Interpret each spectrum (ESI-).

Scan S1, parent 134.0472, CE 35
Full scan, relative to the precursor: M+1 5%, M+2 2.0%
65.0142 = 3 [C3HN2- (C2H3N3 lost)]
68.0251 = 1
92.0251 = 11 [C4H2N3- (CH2N2 lost)]
107.0360 = 37 [C4H3N4- (HCN lost)]
134.0468 = 100 [precursor]
ID: [M-H]- of C5H5N5: Adenine, Nc1nc[nH]c2ncnc1-2. Estimated probability 0.95. Eluted at 430 s.
Possible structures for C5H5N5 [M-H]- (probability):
Adenine, Nc1nc[nH]c2ncnc1-2 (0.95)
something else (0.05)

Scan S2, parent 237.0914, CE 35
59.0135 = 3
73.0292 = 2
79.9571 = 62
80.9648 = 2 [HO3S-]
106.9806 = 5 [C2H3O3S-]
193.0652 = 1 [C6H13N2O3S- (C2H4O lost)]
207.0800 = 2 [C7H15N2O3S- (CH2O lost)]
237.0911 = 100 [precursor]
ID: Level 2: 4-(2-Hydroxyethyl)-1-piperazineethanesulfonic acid | C8H18N2O4S | [M-H]- | O=S(=O)(O)CCN1CCN(CCO)CC1 No standard was run, so an isomer is possible. Compound class: Organoheterocyclic compounds / Diazinanes. Eluted at 422 s.

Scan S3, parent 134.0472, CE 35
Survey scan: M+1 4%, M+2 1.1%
65.0142 = 2 [C3HN2- (C2H3N3 lost)]
68.0251 = 1
92.0251 = 11 [C4H2N3- (CH2N2 lost)]
107.0360 = 38 [C4H3N4- (HCN lost)]
134.0468 = 100 [precursor]
ID: [M-H]- of C5H5N5: Adenine, Nc1nc[nH]c2ncnc1-2. Estimated probability 0.95. Eluted at 439 s.
Possible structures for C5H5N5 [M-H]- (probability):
Adenine, Nc1nc[nH]c2ncnc1-2 (0.95)
something else (0.05)

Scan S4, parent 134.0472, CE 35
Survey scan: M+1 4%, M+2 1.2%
65.0142 = 3 [C3HN2- (C2H3N3 lost)]
68.0251 = 1
92.0250 = 11 [C4H2N3- (CH2N2 lost)]
107.0359 = 35 [C4H3N4- (HCN lost)]
134.0467 = 100 [precursor]
ID: [M-H]- of C5H5N5: Adenine, Nc1nc[nH]c2ncnc1-2. Estimated probability 0.95. Eluted at 435 s.
Possible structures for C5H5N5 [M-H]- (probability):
Adenine, Nc1nc[nH]c2ncnc1-2 (0.95)
something else (0.05)

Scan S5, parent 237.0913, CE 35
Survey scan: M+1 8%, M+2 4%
79.9571 = 52
80.9648 = 2 [HO3S-]
106.9806 = 4 [C2H3O3S-]
193.0650 = 1 [C6H13N2O3S- (C2H4O lost)]
207.0804 = 1 [C7H15N2O3S- (CH2O lost)]
237.0910 = 100 [precursor]
ID: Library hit: 4-(2-Hydroxyethyl)-1-piperazineethanesulfonic acid; C8H18N2O4S; [M-H]-; O=S(=O)(O)CCN1CCN(CCO)CC1. Class: Organoheterocyclic compounds / Diazinanes. Eluted at 427 s.

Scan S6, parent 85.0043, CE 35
57.9932 = 7 [CNO2- (HCN lost)]
69.9872 = 3
76.1012 = 3
85.0040 = 100 [precursor]
ID: C2HN2O2-; most likely C2H2N2O2 as [M-H]-. No structure assigned. Estimated probability 0.90. Eluted at 436 s.
Possible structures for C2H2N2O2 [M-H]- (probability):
1-cyano-N-hydroxyformamide, N#CC(=O)NO (0.14)
something else (0.86)

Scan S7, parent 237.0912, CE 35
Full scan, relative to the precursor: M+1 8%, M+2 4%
79.9571 = 52
80.9648 = 2 [HO3S-]
106.9806 = 4 [C2H3O3S-]
193.0649 = 2 [C6H13N2O3S- (C2H4O lost)]
207.0805 = 1 [C7H15N2O3S- (CH2O lost)]
237.0911 = 100 [precursor]
ID: Putatively 4-(2-Hydroxyethyl)-1-piperazineethanesulfonic acid (C8H18N2O4S, [M-H]-): O=S(=O)(O)CCN1CCN(CCO)CC1 Regioisomers cannot be ruled out by MS2. Belongs to Organoheterocyclic compounds / Diazinanes. Eluted at 439 s.

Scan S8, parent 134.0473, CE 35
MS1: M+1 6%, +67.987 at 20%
65.0143 = 3 [C3HN2- (C2H3N3 lost)]
68.0252 = 1
80.0252 = 1 [C3H2N3- (C2H2N2 lost)]
92.0251 = 11 [C4H2N3- (CH2N2 lost)]
107.0360 = 36 [C4H3N4- (HCN lost)]
134.0468 = 100 [precursor]
ID: Adenine, C5H5N5, [M-H]-, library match (level 2). SMILES Nc1ncnc2[nH]cnc12 Regioisomers cannot be ruled out by MS2. Compound class: Imidazopyrimidines. Eluted at 425 s.

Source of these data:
Source: Homo sapiens
Instrument: Thermo Orbitrap Fusion Lumos Tribrid
Material: pre-infusion CD19 CAR-T cells
Method: HILIC negative mode
Clinical group: leukemia
This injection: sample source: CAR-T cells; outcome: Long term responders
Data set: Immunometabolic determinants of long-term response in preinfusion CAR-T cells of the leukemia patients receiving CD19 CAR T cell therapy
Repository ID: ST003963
